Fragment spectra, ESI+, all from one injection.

Scan(title="F1", precMz=155.0696, precursorCharge="1+", mz=[65.039, 79.054, 81.070, 85.065, 95.049, 109.065, 113.060, 113.963, 137.059, 155.070], height=[9.6, 9.6, 34.0, 57.7, 28.3, 100.0, 13.2, 16.9, 34.7, 29.6], ion=["C5H5+", "C6H7+", "C6H9+", "C5H9O+", "C6H7O+", "C7H9O+", "C6H9O2+", "", "C8H9O2+", "precursor"])
ID: The ion is C8H11O3+. (p = 0.99). It comes off at 2.6 min.

Scan(title="F2", precMz=155.0696, precursorCharge="1+", mz=[41.038, 43.018, 43.054, 65.037, 77.039, 79.054, 81.070, 85.065, 95.049, 109.064], height=[24.4, 96.8, 27.8, 28.0, 24.3, 74.9, 73.4, 100.0, 35.6, 52.9], ion=["C3H5+", "C2H3O+", "C3H7+", "", "C6H5+", "C6H7+", "C6H9+", "C5H9O+", "C6H7O+", "C7H9O+"])
ID: The ion is C8H11O3+. (p = 1.00). It comes off at 2.6 min.

Scan(title="F3", precMz=127.0745, precursorCharge="1+", mz=[56.964, 67.055, 81.070, 85.032, 85.064, 97.988, 109.064, 124.991], height=[4.5, 13.1, 24.5, 4.7, 100.0, 3.5, 8.1, 8.1], ion=["", "C5H7+", "C6H9+", "", "C5H9O+", "", "C7H9O+", ""])
ID: The ion is C7H11O2+. (p = 1.00). It comes off at 2.6 min.

Scan(title="F4", precMz=231.1121, precursorCharge="1+", mz=[69.071, 86.097, 130.064, 144.080, 146.057, 158.096, 168.080, 188.071, 214.086, 231.113], height=[6.8, 18.3, 16.9, 6.5, 6.7, 84.0, 6.9, 20.7, 32.7, 100.0], ion=["", "", "", "C10H10N+", "", "C11H12N+", "C12H10N+", "C11H10NO2+", "C13H12NO2+", "precursor"])
ID: Level 3: C13H14N2O2 | [M+H]+ | Tetrahydroharman-3-carboxylic acid or isomer | CC1NC(C(=O)O)Cc2c1[nH]c1ccccc21. It comes off at 2.6 min.

Scan(title="F5", precMz=231.1121, precursorCharge="1+", mz=[74.025, 86.096, 139.088, 143.073, 154.064, 158.096, 168.082, 188.069, 216.091, 231.111], height=[11.2, 16.4, 7.1, 13.6, 10.4, 100.0, 25.4, 12.4, 10.1, 24.6], ion=["", "", "", "C10H9N+•", "", "C11H12N+", "", "", "", "precursor"])
ID: Tentative: Tetrahydroharman-3-carboxylic acid (C13H14N2O2, [M+H]+), CC1NC(C(=O)O)Cc2c1[nH]c1ccccc21, or a close isomer. It comes off at 2.6 min.

Scan(title="F6", precMz=173.0802, precursorCharge="1+", mz=[43.018, 71.050, 81.070, 85.065, 96.961, 109.065, 113.060, 127.075, 137.061, 155.070], height=[6.9, 4.8, 13.9, 100.0, 13.1, 40.4, 15.1, 89.4, 10.4, 50.5], ion=["C2H3O+", "C4H7O+", "C6H9+", "C5H9O+", "", "C7H9O+", "C6H9O2+", "C7H11O2+", "C8H9O2+", "C8H11O3+"])
ID: C8H13O4+; most likely C8H12O4 as [M+H]+. No structure assigned. (p = 0.97). It comes off at 2.7 min.

Scan(title="F7", precMz=173.0802, precursorCharge="1+", mz=[43.018, 67.054, 71.049, 79.054, 81.070, 85.065, 95.050, 96.961, 109.065, 127.075], height=[14.8, 7.5, 6.1, 5.7, 35.5, 100.0, 4.7, 3.1, 21.3, 8.6], ion=["C2H3O+", "C5H7+", "C4H7O+", "C6H7+", "C6H9+", "C5H9O+", "", "", "C7H9O+", "C7H11O2+"])
ID: C8H13O4+; most likely C8H12O4 as [M+H]+. No structure assigned. (p = 0.98). It comes off at 2.7 min.

Scan(title="F8", precMz=173.0802, precursorCharge="1+", mz=[41.038, 43.018, 53.038, 55.934, 65.039, 67.055, 77.039, 79.054, 81.070, 85.065], height=[100.0, 94.6, 28.0, 14.9, 29.6, 73.6, 30.5, 50.7, 32.8, 46.9], ion=["C3H5+", "C2H3O+", "C4H5+", "", "C5H5+", "C5H7+", "C6H5+", "C6H7+", "C6H9+", "C5H9O+"])
ID: C8H13O4+; most likely C8H12O4 as [M+H]+. No structure assigned. (p = 0.99). It comes off at 2.7 min.

Scan(title="F9", precMz=155.0696, precursorCharge="1+", mz=[43.017, 79.054, 81.070, 85.064, 95.048, 109.065, 113.060, 127.075, 137.058, 155.070], height=[12.7, 16.2, 22.2, 43.6, 12.4, 100.0, 12.1, 10.6, 15.7, 40.8], ion=["", "C6H7+", "C6H9+", "C5H9O+", "C6H7O+", "C7H9O+", "C6H9O2+", "C7H11O2+", "", "precursor"])
ID: The ion is C8H11O3+. (p = 0.99). It comes off at 2.7 min.

Scan(title="F10", precMz=155.0696, precursorCharge="1+", mz=[41.039, 43.018, 67.055, 79.054, 81.034, 81.070, 85.065, 91.054, 95.050, 109.065], height=[13.5, 53.5, 39.2, 59.6, 12.7, 70.9, 42.3, 16.9, 45.4, 100.0], ion=["C3H5+", "C2H3O+", "C5H7+", "C6H7+", "C5H5O+", "C6H9+", "C5H9O+", "C7H7+", "C6H7O+", "C7H9O+"])
ID: The ion is C8H11O3+. (p = 1.00) Co-elutes with F6, which gives this ion as a fragment: possibly formed in the source. It comes off at 2.7 min.

Scan(title="F11", precMz=155.0696, precursorCharge="1+", mz=[41.038, 43.018, 45.034, 53.038, 65.039, 66.046, 67.053, 77.039, 79.054, 95.050], height=[100.0, 90.4, 20.5, 27.4, 14.8, 19.6, 17.7, 36.8, 37.2, 13.2], ion=["C3H5+", "C2H3O+", "C2H5O+", "C4H5+", "C5H5+", "", "C5H7+", "C6H5+", "C6H7+", "C6H7O+"])
ID: The ion is C8H11O3+. (p = 1.00). It comes off at 2.7 min.

Scan(title="F12", precMz=127.0745, precursorCharge="1+", mz=[41.038, 43.017, 53.038, 55.002, 56.965, 65.039, 67.054, 79.054, 81.070, 85.064], height=[12.4, 31.5, 24.5, 20.4, 24.6, 11.3, 100.0, 37.0, 18.1, 78.8], ion=["C3H5+", "C2H3O+", "C4H5+", "", "", "C5H5+", "C5H7+", "C6H7+", "C6H9+", "C5H9O+"])
ID: The ion is C7H11O2+. (p = 0.99) May be an in-source fragment of F6. It comes off at 2.7 min.

Scan(title="F13", precMz=173.0802, precursorCharge="1+", mz=[43.017, 81.070, 85.064, 95.049, 96.960, 109.065, 113.060, 127.075, 137.059, 155.070], height=[4.5, 11.9, 73.7, 3.3, 5.4, 43.3, 19.6, 100.0, 15.3, 46.7], ion=["C2H3O+", "C6H9+", "C5H9O+", "", "", "C7H9O+", "C6H9O2+", "C7H11O2+", "C8H9O2+", "C8H11O3+"])
ID: C8H13O4+; most likely C8H12O4 as [M+H]+. No structure assigned. (p = 0.97). It comes off at 2.7 min.

Scan(title="F14", precMz=173.0802, precursorCharge="1+", mz=[41.038, 43.018, 45.033, 53.038, 55.054, 55.934, 67.054, 79.054, 81.070, 85.064], height=[64.1, 100.0, 14.0, 33.6, 17.7, 17.9, 80.3, 60.0, 26.5, 34.4], ion=["C3H5+", "C2H3O+", "C2H5O+", "C4H5+", "C4H7+", "", "C5H7+", "C6H7+", "C6H9+", "C5H9O+"])
ID: C8H13O4+; most likely C8H12O4 as [M+H]+. No structure assigned. (p = 0.99). It comes off at 2.7 min.

Scan(title="F15", precMz=155.0696, precursorCharge="1+", mz=[43.018, 79.054, 81.070, 85.064, 95.049, 109.065, 113.059, 127.076, 137.058, 155.070], height=[29.3, 13.1, 56.3, 69.0, 28.3, 100.0, 24.6, 15.2, 34.0, 42.2], ion=["C2H3O+", "C6H7+", "C6H9+", "C5H9O+", "C6H7O+", "C7H9O+", "C6H9O2+", "C7H11O2+", "", "precursor"])
ID: The ion is C8H11O3+. (p = 0.99). It comes off at 2.7 min.

Scan(title="F16", precMz=155.0696, precursorCharge="1+", mz=[41.038, 43.018, 67.053, 71.048, 77.039, 79.054, 81.070, 85.064, 95.050, 109.064], height=[23.1, 54.6, 38.9, 14.9, 26.5, 41.9, 70.2, 79.0, 35.6, 100.0], ion=["C3H5+", "C2H3O+", "C5H7+", "", "C6H5+", "C6H7+", "C6H9+", "C5H9O+", "", "C7H9O+"])
ID: The ion is C8H11O3+. (p = 1.00). It comes off at 2.7 min.

Scan(title="F17", precMz=155.0696, precursorCharge="1+", mz=[41.038, 43.018, 53.038, 55.055, 65.038, 67.053, 69.034, 77.039, 81.070, 82.957], height=[74.1, 89.5, 25.2, 13.0, 18.3, 17.4, 12.8, 100.0, 12.5, 12.8], ion=["C3H5+", "C2H3O+", "C4H5+", "C4H7+", "C5H5+", "C5H7+", "C4H5O+", "C6H5+", "C6H9+", ""])
ID: The ion is C8H11O3+. (p = 1.00). It comes off at 2.7 min.

Scan(title="F18", precMz=127.0745, precursorCharge="1+", mz=[43.017, 57.034, 67.053, 71.048, 81.070, 85.064, 97.990, 98.961, 109.064, 127.074], height=[8.4, 4.3, 13.3, 5.0, 27.8, 100.0, 7.6, 4.6, 11.7, 9.0], ion=["C2H3O+", "C3H5O+", "C5H7+", "C4H7O+", "C6H9+", "C5H9O+", "", "", "C7H9O+", "precursor"])
ID: The ion is C7H11O2+. (p = 1.00) May be an in-source fragment of F13. It comes off at 2.7 min.

Scan(title="F19", precMz=127.0745, precursorCharge="1+", mz=[41.038, 43.018, 53.038, 55.055, 65.039, 67.054, 69.034, 79.054, 81.070, 85.064], height=[20.9, 51.8, 22.3, 14.6, 22.0, 100.0, 9.7, 32.6, 71.0, 61.2], ion=["C3H5+", "C2H3O+", "C4H5+", "C4H7+", "C5H5+", "C5H7+", "C4H5O+", "C6H7+", "C6H9+", "C5H9O+"])
ID: The ion is C7H11O2+. (p = 0.99) Co-elutes with F13, which gives this ion as a fragment: possibly formed in the source. It comes off at 2.7 min.

Scan(title="F20", precMz=173.0802, precursorCharge="1+", mz=[81.070, 85.065, 96.961, 101.941, 109.065, 113.060, 113.939, 127.075, 137.060, 155.070], height=[8.7, 100.0, 30.7, 14.4, 40.7, 16.6, 3.3, 83.9, 15.9, 54.5], ion=["C6H9+", "C5H9O+", "", "", "C7H9O+", "C6H9O2+", "", "C7H11O2+", "C8H9O2+", "C8H11O3+"])
ID: C8H13O4+; most likely C8H12O4 as [M+H]+. No structure assigned. (p = 0.97). It comes off at 2.7 min.

Scan(title="F21", precMz=173.0802, precursorCharge="1+", mz=[43.017, 55.934, 67.055, 71.050, 79.054, 81.070, 85.064, 95.048, 96.961, 109.065], height=[13.9, 21.3, 8.4, 11.7, 9.1, 32.9, 100.0, 7.1, 6.7, 26.0], ion=["C2H3O+", "", "C5H7+", "C4H7O+", "C6H7+", "C6H9+", "C5H9O+", "C6H7O+", "", "C7H9O+"])
ID: C8H13O4+; most likely C8H12O4 as [M+H]+. No structure assigned. (p = 0.98). It comes off at 2.7 min.

Scan(title="F22", precMz=173.0802, precursorCharge="1+", mz=[41.038, 43.018, 53.038, 55.934, 56.943, 67.054, 77.037, 79.054, 81.070, 85.065], height=[51.3, 100.0, 28.8, 32.2, 15.4, 50.2, 13.7, 38.5, 15.3, 34.4], ion=["C3H5+", "C2H3O+", "C4H5+", "", "", "C5H7+", "", "C6H7+", "C6H9+", "C5H9O+"])
ID: C8H13O4+; most likely C8H12O4 as [M+H]+. No structure assigned. (p = 0.99). It comes off at 2.7 min.

Scan(title="F23", precMz=155.0696, precursorCharge="1+", mz=[43.017, 81.070, 85.064, 93.070, 109.065, 109.101, 119.049, 127.077, 137.062, 155.069], height=[7.8, 16.9, 9.7, 9.9, 100.0, 6.8, 12.5, 9.3, 17.1, 13.9], ion=["C2H3O+", "C6H9+", "C5H9O+", "C7H9+", "C7H9O+", "", "C8H7O+", "", "", "precursor"])
ID: The ion is C8H11O3+. (p = 1.00). It comes off at 2.7 min.

Scan(title="F24", precMz=155.0696, precursorCharge="1+", mz=[43.018, 55.055, 67.053, 71.049, 79.054, 81.070, 85.065, 91.054, 109.065, 113.962], height=[30.2, 18.3, 32.7, 24.4, 51.2, 52.3, 36.9, 27.3, 100.0, 16.7], ion=["C2H3O+", "C4H7+", "C5H7+", "C4H7O+", "C6H7+", "C6H9+", "C5H9O+", "C7H7+", "C7H9O+", ""])
ID: The ion is C8H11O3+. (p = 1.00). It comes off at 2.7 min.

Scan(title="F25", precMz=155.0696, precursorCharge="1+", mz=[41.039, 43.018, 63.942, 66.046, 67.053, 75.023, 77.039, 81.070, 89.040, 95.050], height=[100.0, 86.6, 26.2, 84.8, 97.9, 34.2, 30.2, 59.7, 31.3, 27.2], ion=["C3H5+", "C2H3O+", "", "", "", "", "C6H5+", "C6H9+", "", "C6H7O+"])
ID: C8H11O3+; most likely C8H10O3 as [M+H]+. No structure assigned. (p = 0.94). It comes off at 2.7 min.
Possible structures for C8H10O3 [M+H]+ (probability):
  15% 3-(3-oxobutyl)-2H-furan-5-one, CC(=O)CCC1=CC(=O)OC1
  5% CC(=O)C1=CC(=O)OC1(C)C (in silico)
  4% 4-methyl-2-(2-oxopropyl)-2H-furan-5-one, CC(=O)CC1C=C(C)C(=O)O1
  4% 4-acetyl-2,3-dimethyl-2H-furan-5-one, CC(=O)C1=C(C)C(C)OC1=O
  3% 3-methyl-2-(2-oxopropyl)-2H-furan-5-one, CC(=O)CC1OC(=O)C=C1C
  69% not listed

Scan(title="F26", precMz=173.0802, precursorCharge="1+", mz=[81.069, 85.064, 96.961, 101.940, 109.065, 113.058, 126.971, 127.075, 137.059, 155.070], height=[20.6, 100.0, 41.5, 14.1, 43.7, 19.1, 13.2, 95.7, 24.3, 53.8], ion=["C6H9+", "C5H9O+", "", "", "C7H9O+", "", "", "C7H11O2+", "C8H9O2+", "C8H11O3+"])
ID: C8H13O4+; most likely C8H12O4 as [M+H]+. No structure assigned. (p = 0.96). It comes off at 2.7 min.

Scan(title="F27", precMz=173.0802, precursorCharge="1+", mz=[43.018, 55.934, 67.054, 79.055, 81.070, 85.064, 96.961, 101.940, 109.064, 155.069], height=[14.4, 17.3, 18.8, 5.6, 34.5, 100.0, 7.1, 6.3, 18.4, 6.8], ion=["C2H3O+", "", "C5H7+", "C6H7+", "C6H9+", "C5H9O+", "", "", "C7H9O+", ""])
ID: C8H13O4+; most likely C8H12O4 as [M+H]+. No structure assigned. (p = 0.97). It comes off at 2.7 min.

Scan(title="F28", precMz=173.0802, precursorCharge="1+", mz=[41.038, 43.018, 53.038, 55.933, 56.943, 65.039, 67.054, 77.039, 79.054, 85.064], height=[100.0, 80.2, 21.5, 62.9, 28.6, 29.7, 61.0, 24.5, 38.2, 48.9], ion=["C3H5+", "C2H3O+", "C4H5+", "", "", "C5H5+", "C5H7+", "C6H5+", "C6H7+", "C5H9O+"])
ID: C8H13O4+; most likely C8H12O4 as [M+H]+. No structure assigned. (p = 0.98). It comes off at 2.7 min.

Scan(title="F29", precMz=127.0745, precursorCharge="1+", mz=[41.038, 43.018, 43.055, 56.964, 65.039, 67.054, 79.054, 81.069, 85.064, 85.940], height=[58.6, 33.3, 6.9, 9.8, 7.6, 94.9, 43.0, 28.3, 100.0, 11.0], ion=["C3H5+", "C2H3O+", "C3H7+", "", "C5H5+", "C5H7+", "C6H7+", "C6H9+", "C5H9O+", ""])
ID: The ion is C7H11O2+. (p = 0.99) Possibly an in-source product of F26. It comes off at 2.8 min.

Scan(title="F30", precMz=155.0696, precursorCharge="1+", mz=[43.017, 59.049, 79.054, 81.070, 85.064, 95.050, 109.064, 127.074, 137.059, 155.070], height=[20.2, 8.2, 7.4, 100.0, 92.5, 9.0, 76.2, 36.7, 5.6, 16.0], ion=["C2H3O+", "C3H7O+", "C6H7+", "C6H9+", "C5H9O+", "", "C7H9O+", "", "C8H9O2+", "precursor"])
ID: The ion is C8H11O3+. (p = 1.00). It comes off at 2.8 min.

Scan(title="F31", precMz=155.0696, precursorCharge="1+", mz=[41.038, 43.018, 67.053, 71.050, 72.936, 79.054, 81.070, 85.064, 95.049, 109.065], height=[5.7, 27.4, 19.2, 6.6, 6.3, 84.2, 100.0, 59.5, 8.7, 22.8], ion=["C3H5+", "C2H3O+", "C5H7+", "C4H7O+", "", "C6H7+", "C6H9+", "C5H9O+", "C6H7O+", "C7H9O+"])
ID: The ion is C8H11O3+. (p = 1.00). It comes off at 2.8 min.

Scan(title="F32", precMz=155.0696, precursorCharge="1+", mz=[41.038, 43.018, 43.054, 45.034, 53.038, 66.046, 77.039, 79.054, 91.054, 95.051], height=[32.5, 41.9, 10.8, 9.3, 100.0, 12.7, 28.3, 31.1, 8.4, 9.9], ion=["C3H5+", "C2H3O+", "C3H7+", "C2H5O+", "C4H5+", "", "C6H5+", "C6H7+", "C7H7+", ""])
ID: The ion is C8H11O3+. (p = 1.00). It comes off at 2.8 min.

Scan(title="F33", precMz=173.0802, precursorCharge="1+", mz=[43.017, 57.033, 71.049, 81.070, 85.064, 96.961, 109.065, 127.075, 137.061, 155.070], height=[4.9, 4.6, 3.1, 17.1, 100.0, 6.3, 49.5, 97.4, 8.2, 16.2], ion=["C2H3O+", "C3H5O+", "", "C6H9+", "C5H9O+", "", "C7H9O+", "C7H11O2+", "C8H9O2+", "C8H11O3+"])
ID: C8H13O4+; most likely C8H12O4 as [M+H]+. No structure assigned. (p = 0.97). It comes off at 2.8 min.

Scan(title="F34", precMz=173.0802, precursorCharge="1+", mz=[43.018, 55.934, 67.054, 71.049, 79.054, 81.070, 85.065, 96.961, 109.065, 127.076], height=[12.8, 4.9, 8.5, 5.9, 14.9, 63.9, 100.0, 3.5, 21.4, 6.0], ion=["C2H3O+", "", "C5H7+", "C4H7O+", "C6H7+", "C6H9+", "C5H9O+", "", "C7H9O+", "C7H11O2+"])
ID: C8H13O4+; most likely C8H12O4 as [M+H]+. No structure assigned. (p = 0.98). It comes off at 2.8 min.

Scan(title="F35", precMz=173.0802, precursorCharge="1+", mz=[41.038, 43.018, 43.054, 53.038, 65.039, 67.054, 77.039, 79.054, 81.070, 85.065], height=[100.0, 85.9, 24.0, 61.4, 23.9, 78.5, 39.7, 86.6, 49.8, 37.2], ion=["C3H5+", "C2H3O+", "C3H7+", "C4H5+", "C5H5+", "C5H7+", "C6H5+", "C6H7+", "C6H9+", "C5H9O+"])
ID: C8H13O4+; most likely C8H12O4 as [M+H]+. No structure assigned. (p = 0.99). It comes off at 2.8 min.

Scan(title="F36", precMz=127.0745, precursorCharge="1+", mz=[43.018, 56.965, 67.054, 79.054, 81.070, 85.064, 109.065, 127.074], height=[3.4, 6.7, 7.9, 6.4, 22.8, 100.0, 20.6, 10.1], ion=["", "", "C5H7+", "C6H7+", "C6H9+", "C5H9O+", "C7H9O+", "precursor"])
ID: The ion is C7H11O2+. (p = 1.00). It comes off at 2.8 min.

Scan(title="F37", precMz=127.0745, precursorCharge="1+", mz=[41.038, 43.018, 43.053, 53.038, 56.964, 57.069, 67.054, 79.054, 81.070, 85.064], height=[51.8, 81.0, 11.9, 14.1, 18.6, 13.5, 75.0, 97.7, 92.1, 100.0], ion=["C3H5+", "C2H3O+", "", "C4H5+", "", "", "C5H7+", "C6H7+", "C6H9+", "C5H9O+"])
ID: The ion is C7H11O2+. (p = 1.00) May be an in-source fragment of F33. It comes off at 2.8 min.

Scan(title="F38", precMz=127.0745, precursorCharge="1+", mz=[41.038, 43.018, 43.053, 55.053, 56.964, 57.933, 65.036, 67.054, 77.039, 79.055], height=[60.9, 100.0, 10.6, 12.6, 61.0, 22.9, 23.5, 16.6, 22.1, 33.7], ion=["C3H5+", "C2H3O+", "C3H7+", "C4H7+", "", "", "", "C5H7+", "C6H5+", "C6H7+"])
ID: The ion is C7H11O2+. (p = 0.99) May be an in-source fragment of F33. It comes off at 2.8 min.

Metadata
Organism or sample type: Penicillium atrosanguineum
Mass spectrometer: 6545 Q-TOF LC/MS
Preparation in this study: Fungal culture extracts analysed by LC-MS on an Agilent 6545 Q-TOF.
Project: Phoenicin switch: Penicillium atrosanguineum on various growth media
